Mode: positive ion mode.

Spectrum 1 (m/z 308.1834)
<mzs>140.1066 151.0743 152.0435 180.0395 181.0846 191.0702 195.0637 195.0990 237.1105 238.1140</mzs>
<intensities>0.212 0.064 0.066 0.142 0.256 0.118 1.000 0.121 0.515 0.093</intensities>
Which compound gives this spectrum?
Buflomedil, COc1cc(OC)c(C(=O)CCCN2CCCC2)c(OC)c1; C17H25NO4, [M+H]+. No standard was run. Class: Organooxygen compounds. Confidence 0.94. RT 3.3 min.
Candidates for C17H25NO4 [M+H]+, with the chance of each: Buflomedil, COc1cc(OC)c(C(=O)CCCN2CCCC2)c(OC)c1: 0.94; not listed: 0.06
Fragment ions: 237.1105 = C13H17O4+ from *CCCC(=O)c1c(OC)cc(OC)cc1OC; 195.0990 = C11H15O3+; 195.0637 = C10H11O4+ from *C(=O)c1c(OC)cc(OC)cc1OC; 191.0702 = C11H11O3+; 181.0846 = C10H13O3+; 151.0743 = C9H11O2+; 140.1066 = C8H14NO+ from *C(=O)CCCN1CCCC1

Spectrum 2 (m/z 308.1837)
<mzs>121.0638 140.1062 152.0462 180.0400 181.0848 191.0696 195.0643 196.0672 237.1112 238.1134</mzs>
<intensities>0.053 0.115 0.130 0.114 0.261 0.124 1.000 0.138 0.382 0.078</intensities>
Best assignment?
Buflomedil, COc1cc(OC)c(C(=O)CCCN2CCCC2)c(OC)c1; C17H25NO4, [M+H]+. No standard was run. Confidence 0.92. RT 3.4 min.
Candidates for C17H25NO4 [M+H]+, with the chance of each: Buflomedil, COc1cc(OC)c(C(=O)CCCN2CCCC2)c(OC)c1: 0.92; not listed: 0.08
Fragment ions: 237.1112 = C13H17O4+ from *CCCC(=O)c1c(OC)cc(OC)cc1OC; 195.0643 = C10H11O4+ from *C(=O)c1c(OC)cc(OC)cc1OC; 191.0696 = C11H11O3+; 181.0848 = C10H13O3+; 140.1062 = C8H14NO+ from *C(=O)CCCN1CCCC1; 121.0638 = C8H9O+

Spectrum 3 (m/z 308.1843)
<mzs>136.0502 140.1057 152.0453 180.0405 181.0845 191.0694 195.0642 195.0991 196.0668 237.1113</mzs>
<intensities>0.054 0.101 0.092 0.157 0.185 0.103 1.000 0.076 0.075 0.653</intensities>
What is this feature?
Buflomedil, COc1cc(OC)c(C(=O)CCCN2CCCC2)c(OC)c1; C17H25NO4, [M+H]+. No standard was run. Class: Organooxygen compounds. Confidence 0.95. RT 3.4 min.
Candidates for C17H25NO4 [M+H]+, with the chance of each: Buflomedil, COc1cc(OC)c(C(=O)CCCN2CCCC2)c(OC)c1: 0.95; not listed: 0.05
Fragment ions: 237.1113 = C13H17O4+ from *CCCC(=O)c1c(OC)cc(OC)cc1OC; 195.0991 = C11H15O3+; 195.0642 = C10H11O4+ from *C(=O)c1c(OC)cc(OC)cc1OC; 191.0694 = C11H11O3+; 181.0845 = C10H13O3+; 140.1057 = C8H14NO+ from *C(=O)CCCN1CCCC1

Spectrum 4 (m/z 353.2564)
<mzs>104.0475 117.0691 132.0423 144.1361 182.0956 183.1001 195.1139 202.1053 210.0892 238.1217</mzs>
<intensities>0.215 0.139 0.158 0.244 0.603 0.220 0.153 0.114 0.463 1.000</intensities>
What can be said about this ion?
Composition C23H33N2O+; not identified further. Class: Benzene and substituted derivatives. Confidence 0.97. RT 3.8 min.
Fragment ions: 238.1217 = C16H16NO+; 210.0892 = C14H12NO+; 195.1139 = C15H15+; 182.0956 = C13H12N+; 144.1361 = C8H18NO+; 132.0423 = C8H6NO+; 117.0691 = C9H9+; 104.0475 = C7H6N+

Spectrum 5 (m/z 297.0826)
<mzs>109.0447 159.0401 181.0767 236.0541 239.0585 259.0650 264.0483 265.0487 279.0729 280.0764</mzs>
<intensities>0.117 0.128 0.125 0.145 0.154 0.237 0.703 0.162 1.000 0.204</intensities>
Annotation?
Flunixin, Cc1c(Nc2ncccc2C(=O)O)cccc1C(F)(F)F; C14H11F3N2O2, [M+H]+. No standard was run. Class: Benzene and substituted derivatives. Confidence 1.00. RT 4.7 min.
Candidates for C14H11F3N2O2 [M+H]+, with the chance of each: Flunixin, Cc1c(Nc2ncccc2C(=O)O)cccc1C(F)(F)F: 1.00; not listed: 0.00
Fragment ions: 279.0729 = C14H10F3N2O+; 259.0650 = C14H9F2N2O+; 159.0401 = C8H6F3+ from *c1cccc(C(F)(F)F)c1C

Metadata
Instrument: maXis
Extract: methanol
Dose: 10 µM
Run type: standard
Study: NIH Pharmacologically Active Library
